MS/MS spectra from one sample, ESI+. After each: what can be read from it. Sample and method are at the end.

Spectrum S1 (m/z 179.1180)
70.0658 125 C4H8N+
84.0813 26
93.0703 25
94.0737 23
116.9721 45
121.0650 155 C8H9O+ (C2H6N2 lost)
121.0761 96 C7H9N2+ (C3H6O lost)
122.0683 486
122.0832 122 C7H10N2+•
135.0917 999 C8H11N2+ (C2H4O lost)
136.0995 183 C8H12N2+•
137.1072 43 C8H13N2+ (C2H2O lost)
139.0864 53 C7H11N2O+ (C3H4 lost)
139.0951 22
140.0697 26
149.0233 30
163.0865 717 C9H11N2O+ (CH4 lost)
Ion formula C10H15N2O+; adduct and structure open. Observed at 498 s.

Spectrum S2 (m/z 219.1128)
72.0450 26
91.0547 43 C7H7+
120.0810 999 C8H10N+ (C4H5NO2 lost)
128.0581 57
132.0808 34
146.0964 117 C10H12N+ (C2H3NO2 lost)
159.0917 77 C10H11N2+ (C2H4O2 lost)
160.0757 158 C10H10NO+ (C2H5NO lost)
174.0914 70 C11H12NO+ (CH3NO lost)
176.0656 25
177.1022 32
191.1179 96 C11H15N2O+ (CO lost)
201.1024 28
219.1128 192 C12H15N2O2+ (precursor)
Ion C12H15N2O2+, likely [M+H]+ of C12H14N2O2; structure open. Observed at 500 s.
Chance of each structure for C12H14N2O2 [M+H]+: Cyclo(L-Phe-Ala), CC1NC(=O)C(Cc2ccccc2)NC1=O: 0.45; not listed: 0.55

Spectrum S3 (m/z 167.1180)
79.0549 28
83.0610 72 C4H7N2+ (C5H8O lost)
84.0450 33
84.9603 158
93.0703 27
102.9706 56
107.0859 39
109.0763 48 C6H9N2+ (C3H6O lost)
120.9810 39
121.0651 46 C8H9O+ (CH6N2 lost)
121.0762 55 C7H9N2+ (C2H6O lost)
121.1013 39
123.0918 24
124.0997 28
125.0710 124 C6H9N2O+ (C3H6 lost)
133.0761 36
134.0839 55
137.1074 423 C8H13N2+ (CH2O lost)
149.0604 47
149.1074 999 C9H13N2+ (H2O lost)
167.1179 912 C9H15N2O+ (precursor)
Ion formula C9H15N2O+; adduct and structure open. Observed at 503 s.

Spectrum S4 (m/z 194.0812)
80.0500 23
92.0499 32
108.0447 29
110.0603 276 C6H8NO+ (C4H4O2 lost)
111.0443 55 C6H7O2+ (C4H5NO lost)
136.0393 669 C7H6NO2+ (C3H6O lost)
154.0498 999 C7H8NO3+ (C3H4 lost)
Ion formula C10H12NO3+; adduct and structure open. Observed at 504 s.

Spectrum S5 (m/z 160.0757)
79.0549 76 C6H7+ (C4H3NO lost)
84.9600 44
91.0548 999 C7H7+ (C3H3NO lost)
94.0291 31
96.0448 32
103.0545 45 C8H7+ (C2H3NO lost)
105.0338 28
105.0702 217 C8H9+ (C2HNO lost)
106.0654 214 C7H8N+ (C3H2O lost)
106.0736 58
115.0544 52 C9H7+ (CH3NO lost)
116.0500 97 C8H6N+ (C2H4O lost)
116.9723 56
117.0699 72 C9H9+ (HNCO lost)
117.9799 26
118.0654 176 C8H8N+ (C2H2O lost)
119.0727 48
120.0810 445
124.0396 37
130.0648 27
133.0650 384 C9H9O+ (HCN lost)
134.0602 573 C8H8NO+ (C2H2 lost)
134.0963 230
138.0186 83
139.0571 27
144.0446 86 C9H6NO+ (CH4 lost)
144.0809 570
145.0646 56
Ion formula C10H10NO+; adduct and structure open. Observed at 505 s.

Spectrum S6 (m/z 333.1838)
74.0064 121 C2H4NS+
81.0705 194 C6H9+
86.0973 137 C5H12N+
93.0705 248 C7H9+
95.0499 127 C6H7O+
95.0861 265 C7H11+
107.0859 567 C8H11+
109.1017 201 C8H13+
112.0762 333 C6H10NO+
121.0649 140 C8H9O+
121.1015 789 C9H13+
123.1170 258 C9H15+
149.1327 999 C11H17+
151.1481 292 C11H19+
174.0914 129 C11H12NO+
177.0912 141 C11H13O2+
177.1274 329 C12H17O+
183.1206 268 C11H19S+
190.1593 158 C13H20N+
194.1540 475 C12H20NO+
196.1695 189 C12H22NO+
252.1416 490 C14H22NOS+ (CH7NO3 lost)
253.0079 185
270.1523 490 C14H24NO2S+ (CH5NO2 lost)
298.1469 474 C15H24NO3S+ (H2O + NH3 lost)
315.1466 165
315.1783 448
333.1844 869 C15H29N2O4S+ (precursor)
Ion C15H29N2O4S+, likely [M+H]+ of C15H28N2O4S; structure open. Observed at 507 s.

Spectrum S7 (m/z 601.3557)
70.0660 28 C4H8N+
84.0452 67 C4H6NO+
84.0814 968 C5H10N+
85.0893 88
86.0970 50 C5H12N+
100.0398 487 C4H6NO2+
102.0918 517 C5H12NO+
110.0967 27 C7H12N+
112.0397 114 C5H6NO2+
120.0810 45 C8H10N+
122.0970 30 C8H12N+
137.1076 111 C8H13N2+
138.0914 145 C8H12NO+
140.0693 54
154.0865 186 C8H12NO2+
165.1027 209 C9H13N2O+
166.0860 165 C9H12NO2+
168.1016 62 C9H14NO2+
183.1130 213 C9H15N2O2+
184.0976 65 C9H14NO3+
201.1235 999 C9H17N2O3+
225.8285 26
283.1290 107 C13H19N2O5+
301.1394 48 C13H21N2O6+
350.6539 26
401.2397 565 C18H33N4O6+
495.2112 26
601.3562 680 C27H49N6O9+ (precursor)
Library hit: deferrioxamine E; C27H48N6O9; [M+H]+; O=C1CCC(=O)N(O)CCCCCNC(=O)CCC(=O)N(O)CCCCCNC(=O)CCC(=O)N(O)CCCCCN1. Observed at 512 s.

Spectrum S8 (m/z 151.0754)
79.0549 513 C6H7+ (C3H4O2 lost)
81.0705 241 C6H9+ (C3H2O2 lost)
83.0497 423 C5H7O+ (C4H4O lost)
89.0025 153
91.0547 363 C7H7+ (C2H4O2 lost)
93.0704 726 C7H9+ (C2H2O2 lost)
95.0496 271 C6H7O+ (C3H4O lost)
95.0860 132 C7H11+ (C2O2 lost)
97.0652 149 C6H9O+ (C3H2O lost)
107.0496 312 C7H7O+ (C2H4O lost)
107.0859 999 C8H11+ (CO2 lost)
108.0891 360
109.0652 149 C7H9O+ (C2H2O lost)
109.1015 178
110.1048 443
111.0807 322
119.0418 99
124.1123 193
125.0711 107
125.0964 180
126.1280 107
135.0444 113 C8H7O2+ (CH4 lost)
135.0808 599
135.0918 114
135.1168 129
136.0393 385
136.0838 147
138.0786 99
Ion formula C9H11O2+; adduct and structure open. Observed at 513 s.

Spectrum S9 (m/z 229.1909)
71.0499 39
81.0705 113 C6H9+
83.0862 38
84.0813 22
85.0653 25
86.0970 39
95.0860 375 C7H11+
97.1016 87 C7H13+
98.0606 34
109.1016 152 C8H13+
144.0656 45
149.1073 22
151.1482 213 C11H19+ (CH6N2O2 lost)
168.1384 32
168.1748 24
169.1586 82 C11H21O+ (CH4N2O lost)
183.1129 48
186.1853 101 C11H24NO+ (HNCO lost)
194.1541 106 C12H20NO+ (H2O + NH3 lost)
212.1646 999 C12H22NO2+ (NH3 lost)
229.1906 153 C12H25N2O2+ (precursor)
Ion C12H25N2O2+, likely [M+H]+ of C12H24N2O2; structure open. Observed at 523 s.

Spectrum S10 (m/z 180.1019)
72.0814 198 C4H10N+
81.0705 411 C6H9+ (C4H5NO2 lost)
86.0606 78 C4H8NO+ (C6H6O lost)
95.0496 161 C6H7O+ (C4H7NO lost)
95.0860 392 C7H11+ (C3H3NO2 lost)
109.1015 937 C8H13+ (C2HNO2 lost)
119.0857 132 C9H11+ (CH3NO2 lost)
121.0286 138 C7H5O2+ (C3H9N lost)
121.1013 104 C9H13+ (CHNO2 lost)
122.0796 184
127.9666 179
136.0217 102
136.0756 126 C8H10NO+ (C2H4O lost)
136.0948 76
136.1116 78 C9H14N+ (CO2 lost)
137.0961 999 C9H13O+ (HNCO lost)
137.1322 141
138.1109 138
140.1069 110
147.0804 78
150.0548 90 C8H8NO2+ (C2H6 lost)
154.1226 130
164.0165 289
164.0703 223 C9H10NO2+ (CH4 lost)
164.1069 115
164.1263 110
165.0909 495
167.0729 92
Ion formula C10H14NO2+; adduct and structure open. Observed at 523 s.

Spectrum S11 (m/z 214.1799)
70.0658 34
71.0498 25
71.0691 22
81.0705 189 C6H9+
83.0861 60 C6H11+
85.0654 40
86.0970 47 C5H12N+
87.1002 28
95.0860 497 C7H11+
97.1016 96 C7H13+
98.0604 22
109.1015 193 C8H13+
112.0760 24
126.0915 61 C7H12NO+ (C5H12O lost)
151.1481 146 C11H19+ (CH5NO2 lost)
169.1587 22
172.1696 81 C10H22NO+ (C2H2O lost)
186.0745 50
186.1853 999 C11H24NO+ (CO lost)
214.1804 338 C12H24NO2+ (precursor)
Ion formula C12H24NO2+; adduct and structure open. Observed at 525 s.

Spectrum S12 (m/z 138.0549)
92.0499 57 C6H6N+ (CH2O2 lost)
95.0496 81 C6H7O+ (HNCO lost)
120.0446 576 C7H6NO+ (H2O lost)
121.0286 999 C7H5O2+ (NH3 lost)
138.0549 424 C7H8NO2+ (precursor)
Ion formula C7H8NO2+; adduct and structure open. Observed at 526 s.

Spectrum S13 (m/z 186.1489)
71.0498 22
83.0861 57 C6H11+
109.1015 296 C8H13+ (C2H7NO2 lost)
127.1118 66 C8H15O+ (C2H5NO lost)
144.1382 999 C8H18NO+ (C2H2O lost)
152.0649 29
186.1489 138 C10H20NO2+ (precursor)
Ion formula C10H20NO2+; adduct and structure open. Observed at 526 s.

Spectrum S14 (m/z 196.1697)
70.0658 36
81.0704 346 C6H9+
83.0861 74 C6H11+
84.0813 39
95.0859 999 C7H11+
98.0604 56 C5H8NO+ (C7H14 lost)
98.0968 57 C6H12N+ (C6H10O lost)
108.0811 72 C7H10N+ (C5H12O lost)
109.1014 306 C8H13+ (C4H9NO lost)
112.0759 147 C6H10NO+ (C6H12 lost)
123.1169 28
126.0914 430 C7H12NO+ (C5H10 lost)
151.1481 460 C11H19+ (CH3NO lost)
178.1589 29
196.1695 490 C12H22NO+ (precursor)
Ion formula C12H22NO+; adduct and structure open. Observed at 528 s.

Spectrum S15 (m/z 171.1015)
70.0740 257
71.0134 626 C3H3O2+
71.0499 172 C4H7O+
72.0451 197
79.0549 254 C6H7+ (C3H8O3 lost)
81.0706 326 C6H9+ (C3H6O3 lost)
83.0498 370 C5H7O+ (C4H8O2 lost)
83.0861 332 C6H11+ (C3H4O3 lost)
86.0970 203
88.9531 142
89.0716 157
93.0704 228 C7H9+ (C2H6O3 lost)
97.0289 493 C5H5O2+ (C4H10O lost)
97.0653 361 C6H9O+ (C3H6O2 lost)
97.1017 133 C7H13+ (C2H2O3 lost)
99.0446 211 C5H7O2+ (C4H8O lost)
107.0859 541 C8H11+ (CH2O2 + H2O lost)
111.0444 999 C6H7O2+ (C3H8O lost)
111.0808 788 C7H11O+ (C2H4O2 lost)
125.0601 600 C7H9O2+ (C2H6O lost)
125.0963 647 C8H13O+ (CH2O2 lost)
127.0393 277 C6H7O3+ (C3H8 lost)
128.1434 145
129.1470 377
130.1230 138
143.0855 182
153.0548 365
153.0908 256 C9H13O2+ (H2O lost)
Formula only (level 4): ion C9H15O3+; adduct uncertain. Observed at 528 s.

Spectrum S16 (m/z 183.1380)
71.0498 102 C4H7O+
79.0548 107 C6H7+
81.0705 947 C6H9+
83.0497 65 C5H7O+
83.0861 208 C6H11+
85.0653 156 C5H9O+ (C6H10O lost)
91.0547 97 C7H7+ (C4H12O2 lost)
93.0703 194 C7H9+ (C4H10O2 lost)
95.0860 484 C7H11+ (C4H8O2 lost)
97.0652 72 C6H9O+ (C5H10O lost)
99.0808 65 C6H11O+ (C5H8O lost)
105.0702 317 C8H9+ (C3H10O2 lost)
107.0859 265 C8H11+ (C3H8O2 lost)
109.0651 169 C7H9O+ (C4H10O lost)
109.1015 236 C8H13+ (C3H6O2 lost)
113.0600 108 C6H9O2+ (C5H10 lost)
113.9639 108
118.9675 84
119.0857 320 C9H11+ (C2H8O2 lost)
121.1013 339 C9H13+ (C2H6O2 lost)
123.0806 231 C8H11O+ (C3H8O lost)
123.1170 670 C9H15+ (C2H4O2 lost)
127.0754 160 C7H11O2+ (C4H8 lost)
137.0961 139 C9H13O+ (C2H6O lost)
137.1325 326 C10H17+ (CH2O2 lost)
147.1168 999 C11H15+ (2 H2O lost)
165.1273 399 C11H17O+ (H2O lost)
183.1374 467 C11H19O2+ (precursor)
Ion formula C11H19O2+; adduct and structure open. Observed at 531 s.
Chance of each structure: 6-(3-hexenyl)tetrahydro-2H-pyran-2-one, CCC=CCCC1CCCC(=O)O1 as [M+H]+: 0.11; CC(O)CCCCCC1CCC(=O)O1 as [M+H-H2O]+ (in silico): 0.08; 4-Hydroxy-4-methyl-7-decenoic acid gamma-lactone, CCC=CCCC1(C)CCC(=O)O1 as [M+H]+: 0.03; not listed: 0.78

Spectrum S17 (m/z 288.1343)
70.0659 38
81.0705 20
120.0812 42 C8H10N+
125.0712 633 C6H9N2O+
128.1072 42 C7H14NO+
129.1109 27
132.0447 33
146.0603 28
153.0659 140 C7H9N2O2+
171.0770 20
174.0554 65 C10H8NO2+
195.0766 999 C9H11N2O3+ (C6H7N lost)
242.0806 24
242.1303 35
247.1080 23
270.0757 43
270.1084 31
Ion formula C15H18N3O3+; adduct and structure open. Observed at 531 s.

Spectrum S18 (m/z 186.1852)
70.0738 13
71.0498 26 C4H7O+
71.0862 8
73.0403 7
73.0655 14 C4H9O+
81.0705 91 C6H9+
83.0861 38 C6H11+
84.0449 8
84.0894 11
85.0654 40 C5H9O+
86.0970 15 C5H12N+
87.0809 6
95.0860 251 C7H11+ (C4H13NO lost)
97.1017 97 C7H13+ (C4H11NO lost)
99.0810 15 C6H11O+ (C5H13N lost)
109.1016 126 C8H13+ (C3H11NO lost)
111.1173 10
123.1172 9
126.0374 75
126.0552 12
127.1120 29 C8H15O+ (C3H9N lost)
143.1624 14
144.0446 7
144.1384 105 C8H18NO+ (C3H6 lost)
151.1482 75 C11H19+ (H2O + NH3 lost)
158.1541 7
169.1591 8
186.1853 999 C11H24NO+ (precursor)
Ion formula C11H24NO+; adduct and structure open. Observed at 532 s.

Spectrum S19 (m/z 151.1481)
79.0548 41 C6H7+ (C5H12 lost)
81.0705 397 C6H9+ (C5H10 lost)
83.0861 68 C6H11+ (C5H8 lost)
92.0581 30
93.0704 39
95.0860 999 C7H11+ (C4H8 lost)
109.1015 321 C8H13+ (C3H6 lost)
151.1481 65 C11H19+ (precursor)
Ion formula C11H19+; adduct and structure open. Observed at 532 s.

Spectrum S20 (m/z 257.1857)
71.0498 81 C4H7O+
73.0655 32
81.0705 242 C6H9+
82.0658 51 C5H8N+
83.0861 77 C6H11+
84.0450 23
84.0814 31
85.0654 51 C5H9O+
86.0970 39
95.0861 894 C7H11+
97.1017 159 C7H13+
99.0808 29
109.1016 322 C8H13+
111.1171 28
112.0762 25
151.1482 461 C11H19+
166.1591 21
168.1382 61 C10H18NO+ (C3H7NO2 lost)
169.1588 196 C11H21O+ (C2H4N2O2 lost)
186.1850 28
194.1541 168 C12H20NO+ (CH5NO2 lost)
196.1697 110 C12H22NO+ (CH3NO2 lost)
197.1285 20
212.1646 999 C12H22NO2+ (CH3NO lost)
257.1859 926 C13H25N2O3+ (precursor)
Ion C13H25N2O3+, likely [M+H]+ of C13H24N2O3; structure open. Observed at 532 s.

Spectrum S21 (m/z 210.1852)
70.0658 21
81.0705 350 C6H9+
83.0861 96 C6H11+
84.0813 28
95.0860 999 C7H11+
98.0969 43 C6H12N+
109.1015 304 C8H13+
126.0915 20
140.1070 28
151.1481 456 C11H19+ (C2H5NO lost)
168.1747 189 C11H22N+ (C2H2O lost)
210.1852 558 C13H24NO+ (precursor)
Ion formula C13H24NO+; adduct and structure open. Observed at 532 s.
Chance of each structure for C13H23NO [M+H]+: N-[(2E,4E)-undeca-2,4-dienyl]acetamide, CCCCCCC=CC=CCNC(C)=O: 0.11; not listed: 0.89

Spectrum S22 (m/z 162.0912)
79.0547 9
80.0501 23 C5H6N+ (C5H6O lost)
91.0548 13 C7H7+ (C3H5NO lost)
93.0704 13
95.0496 14 C6H7O+ (C4H5N lost)
103.0545 11
106.0654 13
115.0545 9
117.0701 27 C9H9+ (CH3NO lost)
118.0654 20 C8H8N+ (C2H4O lost)
119.0732 31
120.0810 318 C8H10N+ (C2H2O lost)
132.0808 11
133.0510 31
134.0602 12
134.0965 114 C9H12N+ (CO lost)
135.0667 17
144.0808 63 C10H10N+ (H2O lost)
145.0648 7
147.0678 19
151.0614 7
162.0910 999 C10H12NO+ (precursor)
Ion formula C10H12NO+; adduct and structure open. Observed at 533 s.

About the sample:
Sample origin: Streptomyces scabiei
MS platform: Q Exactive
Run details: medium: modified YMS agar; genotype: wild type; extract: ethyl acetate; strain: 87.22
Title: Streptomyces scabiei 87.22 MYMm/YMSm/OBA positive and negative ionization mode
Tags: plant pathogen Streptomyces scabiei
Accession: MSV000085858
